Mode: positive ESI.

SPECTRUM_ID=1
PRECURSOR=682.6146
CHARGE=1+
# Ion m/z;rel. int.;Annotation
369.3524;100;C27H45+
682.6106;67;C45H80NO3+ precursor
367.3362;25;C27H43+
385.3475;14;C27H45O+
297.2437;5;C18H33O3+
665.5841;4;C45H77O3+ (NH3 lost)
665.4584;3;
647.5718;3;
147.1184;3;
259.2435;2;
243.2106;2;
161.1345;2;
END
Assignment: The ion is C45H80NO3+. Class: Steroids and steroid derivatives. Eluted at 9.8 min.

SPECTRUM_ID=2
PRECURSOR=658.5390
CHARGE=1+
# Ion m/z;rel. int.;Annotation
658.5364;100;C41H72NO5+ precursor
339.2893;74;C21H39O3+
641.5114;49;C41H69O5+ (NH3 lost)
623.5009;37;C41H67O4+ (H2O + NH3 lost)
337.2731;30;C21H37O3+
359.2569;12;C23H35O3+
285.2225;9;C20H29O+
267.2100;6;C20H27+
287.2355;6;C20H31O+
361.2719;5;C23H37O3+
269.2245;4;
201.1628;3;C15H21+
265.2495;2;
203.1775;2;
135.1162;2;
159.1128;1;
147.1149;1;
END
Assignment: Best ion formula, uncertain: C41H72NO5+. Eluted at 7.2 min.

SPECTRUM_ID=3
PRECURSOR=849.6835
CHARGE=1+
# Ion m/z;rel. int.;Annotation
849.6796;100;C48H95N2NaO6P+ precursor
790.6050;18;C45H86NNaO6P+ (C3H9N lost)
666.6218;11;C45H80NO2+ (C3H15NNaO4P lost)
184.0741;2;
724.3437;2;
670.6716;1;
832.7234;1;
815.7000;1;
846.9379;1;
832.6989;1;
837.6674;1;
791.5751;1;
816.6980;1;
762.6129;1;
832.4882;1;
832.6307;1;
791.6286;1;
664.6167;1;
END
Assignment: [M+Na]+ of SM 43:2;O2, C48H95N2O6P. Eluted at 8.1 min.

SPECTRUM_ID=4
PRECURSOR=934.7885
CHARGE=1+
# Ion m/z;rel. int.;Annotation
934.7844;100;C60H104NO6+ precursor
589.5169;20;C38H69O4+
916.8453;13;
852.7111;8;C54H94NO6+ (C6H10 lost)
917.7550;5;C60H101O6+ (NH3 lost)
649.5193;3;C43H69O4+
575.5038;3;C37H67O4+
637.5163;3;C42H69O4+
613.5198;3;C40H69O4+
647.4990;2;
612.6071;2;C42H78NO+
635.5041;2;C42H67O4+
587.5043;2;C38H67O4+
264.2678;2;C18H34N+
625.5188;1;C41H69O4+
311.2355;1;C22H31O+
606.6183;1;C40H80NO2+
611.5001;1;
339.2885;1;
615.5390;1;
931.7982;1;
327.2940;1;
930.7545;1;
END
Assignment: The ion is C60H104NO6+. Class: Glycerolipids. Eluted at 10.1 min.

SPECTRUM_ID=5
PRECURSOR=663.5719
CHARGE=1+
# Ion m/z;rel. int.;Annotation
663.5678;100;C45H75O3+ precursor
369.3502;92;C27H45+
295.2260;17;C18H31O3+
607.3907;12;
495.2637;9;
477.4471;8;C35H57+ (C10H18O3 lost)
277.2141;7;
551.3240;7;
645.6346;6;
645.5526;6;
549.4542;4;
576.4050;4;
161.1332;4;C12H17+
439.1980;3;
279.2919;3;
576.4252;3;
109.1027;3;
135.1144;2;
367.3315;2;
215.1833;2;
287.2805;2;
243.2185;2;
147.1134;2;
278.2892;2;
189.1628;2;
603.4784;2;
END
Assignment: Ion C45H75O3+, likely [M+H]+ of C45H74O3; structure open. Class: Steroids and steroid derivatives. Eluted at 8.5 min.

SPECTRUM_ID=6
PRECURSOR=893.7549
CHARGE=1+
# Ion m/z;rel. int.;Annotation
893.7611;100;C56H102NaO6+ precursor
577.5164;14;
551.4990;8;C33H68NaO4+
858.7087;6;
828.6595;5;
833.7614;5;
59.0628;3;
60.0821;2;
323.0963;2;
576.3793;1;
816.6378;1;
623.4828;1;
601.5155;1;C37H70NaO4+
324.0987;1;
890.9717;1;
576.5015;1;
875.8673;1;
846.6738;1;
620.5366;1;
575.3859;1;
592.4979;1;
594.5396;1;
619.5424;1;C41H72NaO2+
876.6932;1;
876.8023;1;
605.5461;1;C37H74NaO4+
808.5854;1;
800.6326;1;
876.7321;1;
589.5306;1;C40H70NaO+
END
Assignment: Best ion formula, uncertain: C56H102NaO6+. Eluted at 10.5 min.

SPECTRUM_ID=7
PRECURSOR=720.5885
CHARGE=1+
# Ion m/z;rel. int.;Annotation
369.3514;100;
579.5339;68;
703.5300;21;
432.3547;21;
605.5526;19;C39H73O4+ (C6H6NNa lost)
184.0753;12;C12H10NO+
718.2405;8;
660.1341;7;
381.3185;6;
591.4836;5;
END
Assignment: The ion is C45H79NNaO4+. This ion alone may not settle the call. Eluted at 8.5 min.

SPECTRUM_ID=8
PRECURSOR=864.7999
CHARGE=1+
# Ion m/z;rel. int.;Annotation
864.7876;100;
577.5185;61;C37H69O4+
88.1135;33;
551.5048;7;C35H67O4+
549.4853;5;C35H65O4+
605.5491;4;C39H73O4+
591.5037;3;
847.7382;3;
565.4830;1;
622.4883;1;
END
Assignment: The ion is C54H106NO6+. Class: Glycerolipids. Eluted at 10.0 min.

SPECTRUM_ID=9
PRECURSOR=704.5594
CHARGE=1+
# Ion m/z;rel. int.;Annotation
704.5609;100;C39H79NO7P+ precursor
313.2727;28;C19H37O3+
392.2900;13;
563.5424;9;C37H71O3+ (C2H8NO4P lost)
184.0726;6;C5H15NO4P+
307.3003;2;C21H39O+
436.2812;2;C21H43NO6P+
185.0845;1;
686.5488;1;C39H77NO6P+ (H2O lost)
551.3420;1;
466.3244;1;
341.3100;1;
294.3144;1;
607.3842;1;
95.0876;1;
294.3038;1;
END
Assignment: The ion is C39H79NO7P+. Class: Glycerophospholipids. Eluted at 7.6 min.

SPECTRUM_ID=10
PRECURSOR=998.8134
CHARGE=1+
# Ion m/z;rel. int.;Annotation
998.8148;100;C65H108NO6+ precursor
653.5479;13;C43H73O4+
651.5310;8;
981.7874;3;C65H105O6+ (NH3 lost)
697.5151;3;
677.5488;2;C45H73O4+
88.1128;1;C5H14N+
699.5375;1;C47H71O4+
623.5099;1;
929.7502;1;
341.3053;1;C21H41O3+
649.5176;1;C43H69O4+
893.8452;1;
END
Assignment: Level 3: TG 62:11 | C65H104O6 | [M+NH4]+. Eluted at 10.3 min.

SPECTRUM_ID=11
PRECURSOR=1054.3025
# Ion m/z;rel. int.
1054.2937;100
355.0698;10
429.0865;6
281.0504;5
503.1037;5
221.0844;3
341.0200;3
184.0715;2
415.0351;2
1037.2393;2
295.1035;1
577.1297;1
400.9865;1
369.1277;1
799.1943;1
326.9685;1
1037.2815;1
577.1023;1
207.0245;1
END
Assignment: No confident match or formula. Eluted at 9.9 min.

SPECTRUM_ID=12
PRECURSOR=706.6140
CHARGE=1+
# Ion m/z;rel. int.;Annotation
367.3360;100;C27H43+
369.3508;97;C27H45+
706.6133;58;C47H80NO3+ precursor
671.5742;36;C47H75O2+ (H2O + NH3 lost)
184.0695;5;
689.7008;5;
688.6892;4;
147.1195;3;
161.1324;3;
689.6141;3;
661.5533;3;
591.5743;3;
257.2281;3;
217.1940;3;
303.2287;3;
133.1006;3;
689.4066;3;
688.6069;3;
203.1798;2;
370.3509;2;
135.1145;2;
145.1029;2;
159.1160;2;
689.6785;2;
191.1698;2;
671.6782;2;
END
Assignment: The ion is C47H80NO3+. Class: Steroids and steroid derivatives. Eluted at 9.2 min.

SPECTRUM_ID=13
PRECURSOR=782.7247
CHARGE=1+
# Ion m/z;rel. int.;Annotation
782.7216;100;C48H96NO6+ precursor
551.5029;42;C35H67O4+
184.0722;37;C9H12O4+•
88.1128;17;C5H14N+
523.4763;10;
723.4890;8;
747.6213;6;
502.5065;3;
264.2726;3;
509.4135;3;
599.5002;3;
765.6587;3;
780.0546;2;
577.5238;2;
END
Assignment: Level 4: C48H96NO6+. Eluted at 9.4 min.

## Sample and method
Sample origin: Homo sapiens
Material: plasma
Treatment: peak exercise
Method: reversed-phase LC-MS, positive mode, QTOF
Clinical group: healthy control
Project: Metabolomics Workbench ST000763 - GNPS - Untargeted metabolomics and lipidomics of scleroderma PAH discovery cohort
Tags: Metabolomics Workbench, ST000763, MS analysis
